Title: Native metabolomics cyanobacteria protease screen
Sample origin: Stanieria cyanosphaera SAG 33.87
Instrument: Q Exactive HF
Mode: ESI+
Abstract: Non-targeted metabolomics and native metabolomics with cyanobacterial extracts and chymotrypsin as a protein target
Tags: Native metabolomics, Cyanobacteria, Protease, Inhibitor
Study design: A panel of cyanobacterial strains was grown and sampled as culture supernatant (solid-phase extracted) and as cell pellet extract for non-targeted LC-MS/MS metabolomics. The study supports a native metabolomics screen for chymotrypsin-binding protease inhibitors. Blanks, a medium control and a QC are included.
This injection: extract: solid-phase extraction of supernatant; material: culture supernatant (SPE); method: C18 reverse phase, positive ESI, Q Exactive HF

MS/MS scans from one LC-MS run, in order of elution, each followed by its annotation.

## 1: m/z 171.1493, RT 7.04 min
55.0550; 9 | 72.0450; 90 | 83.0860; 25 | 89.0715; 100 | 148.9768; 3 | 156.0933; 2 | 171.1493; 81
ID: Likely formula C9H18N2O ([M+H]+, ion C9H19N2O+).
Peak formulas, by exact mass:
- 55.0550 C4H7+
- 72.0450 C3H6NO+ (loss of C6H13N)
- 83.0860 C6H11+ (loss of C3H8N2O)
- 89.0715 C3H9N2O+ (loss of C6H10)
- 171.1493 C9H19N2O+ (precursor)
Possible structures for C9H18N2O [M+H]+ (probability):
- 28% 3-Cyclohexyl-1,1-dimethylurea, CN(C)C(=O)NC1CCCCC1
- 72% something else

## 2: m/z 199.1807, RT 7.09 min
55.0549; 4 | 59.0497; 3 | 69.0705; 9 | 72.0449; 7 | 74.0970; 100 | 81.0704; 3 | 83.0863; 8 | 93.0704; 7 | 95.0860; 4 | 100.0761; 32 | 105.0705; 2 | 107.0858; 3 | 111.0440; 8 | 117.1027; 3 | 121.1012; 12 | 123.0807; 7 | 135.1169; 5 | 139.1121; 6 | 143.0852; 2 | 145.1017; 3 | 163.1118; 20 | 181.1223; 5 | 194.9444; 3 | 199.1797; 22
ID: Likely formula C11H22N2O ([M+H]+, ion C11H23N2O+). Class: Organic carbonic acids and derivatives.
Peak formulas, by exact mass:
- 69.0705 C5H9+
- 72.0449 C3H6NO+
- 74.0970 C4H12N+
- 83.0863 C6H11+
- 93.0704 C7H9+
- 100.0761 C5H10NO+ (loss of C6H13N)
- 121.1012 C9H13+ (loss of C2H10N2O)
- 135.1169 C10H15+ (loss of CH8N2O)
- 139.1121 C9H15O+ (loss of C2H8N2)
- 199.1797 C11H23N2O+ (precursor)
Possible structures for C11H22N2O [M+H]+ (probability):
- 20% 3-cyclohexyl-1,1-diethylurea, CCN(CC)C(=O)NC1CCCCC1
- 80% something else

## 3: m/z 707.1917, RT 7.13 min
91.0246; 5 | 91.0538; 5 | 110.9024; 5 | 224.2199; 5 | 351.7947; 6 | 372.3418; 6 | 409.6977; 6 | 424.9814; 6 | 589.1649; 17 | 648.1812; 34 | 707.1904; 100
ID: Unknown.

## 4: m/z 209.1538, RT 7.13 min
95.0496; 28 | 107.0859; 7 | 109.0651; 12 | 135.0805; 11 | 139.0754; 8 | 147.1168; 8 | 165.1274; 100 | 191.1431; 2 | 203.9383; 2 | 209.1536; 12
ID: Composition C13H21O2+; not identified further.
Peak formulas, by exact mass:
- 95.0496 C6H7O+
- 107.0859 C8H11+
- 109.0651 C7H9O+
- 135.0805 C9H11O+ (loss of C4H10O)
- 139.0754 C8H11O2+ (loss of C5H10)
- 147.1168 C11H15+ (loss of C2H6O2)
- 165.1274 C11H17O+ (loss of C2H4O)
- 209.1536 C13H21O2+ (precursor)

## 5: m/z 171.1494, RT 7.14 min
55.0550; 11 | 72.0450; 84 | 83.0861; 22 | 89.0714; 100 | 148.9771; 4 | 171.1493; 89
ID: Likely formula C9H18N2O ([M+H]+, ion C9H19N2O+).
Peak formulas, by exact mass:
- 55.0550 C4H7+
- 72.0450 C3H6NO+ (loss of C6H13N)
- 83.0861 C6H11+ (loss of C3H8N2O)
- 89.0714 C3H9N2O+ (loss of C6H10)
- 171.1493 C9H19N2O+ (precursor)
Possible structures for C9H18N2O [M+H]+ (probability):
- 28% 3-Cyclohexyl-1,1-dimethylurea, CN(C)C(=O)NC1CCCCC1
- 72% something else

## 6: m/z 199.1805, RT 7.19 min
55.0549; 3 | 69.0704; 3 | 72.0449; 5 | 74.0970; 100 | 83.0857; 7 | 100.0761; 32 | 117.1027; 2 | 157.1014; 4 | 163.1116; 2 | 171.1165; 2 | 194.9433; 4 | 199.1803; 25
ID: Likely formula C11H22N2O ([M+H]+, ion C11H23N2O+). Class: Organic carbonic acids and derivatives.
Peak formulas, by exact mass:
- 72.0449 C3H6NO+
- 74.0970 C4H12N+
- 83.0857 C6H11+
- 100.0761 C5H10NO+ (loss of C6H13N)
- 199.1803 C11H23N2O+ (precursor)
Possible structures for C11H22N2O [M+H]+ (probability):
- 20% 3-cyclohexyl-1,1-diethylurea, CCN(CC)C(=O)NC1CCCCC1
- 80% something else

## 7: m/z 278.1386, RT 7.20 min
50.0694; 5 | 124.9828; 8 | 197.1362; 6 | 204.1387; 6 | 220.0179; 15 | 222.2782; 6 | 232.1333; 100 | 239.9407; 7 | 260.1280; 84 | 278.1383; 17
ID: Composition C15H20NO4+; not identified further.
Peak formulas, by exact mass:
- 204.1387 C13H18NO+ (loss of C2H2O3)
- 232.1333 C14H18NO2+ (loss of CH2O2)
- 260.1280 C15H18NO3+ (loss of H2O)
- 278.1383 C15H20NO4+ (precursor)
Possible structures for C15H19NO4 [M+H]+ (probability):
- 6% Hirsutuminoid C, CC1(C(=O)O)CC2CC3C(=O)C(N)=C(C=O)C3(C)C2C1
- 4% 2-(2-ethyl-7-methyl-3-oxo-1,4-benzoxazin-4-yl)butanoic acid, CCC1Oc2cc(C)ccc2N(C(CC)C(=O)O)C1=O
- 3% 2-(2-ethyl-6-methyl-3-oxo-1,4-benzoxazin-4-yl)butanoic acid, CCC1Oc2ccc(C)cc2N(C(CC)C(=O)O)C1=O
- 87% something else

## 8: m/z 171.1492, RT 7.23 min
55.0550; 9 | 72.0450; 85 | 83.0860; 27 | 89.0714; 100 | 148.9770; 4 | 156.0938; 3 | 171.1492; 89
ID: Likely formula C9H18N2O ([M+H]+, ion C9H19N2O+).
Peak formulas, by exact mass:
- 55.0550 C4H7+
- 72.0450 C3H6NO+ (loss of C6H13N)
- 83.0860 C6H11+ (loss of C3H8N2O)
- 89.0714 C3H9N2O+ (loss of C6H10)
- 171.1492 C9H19N2O+ (precursor)
Possible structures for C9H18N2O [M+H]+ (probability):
- 28% 3-Cyclohexyl-1,1-dimethylurea, CN(C)C(=O)NC1CCCCC1
- 72% something else
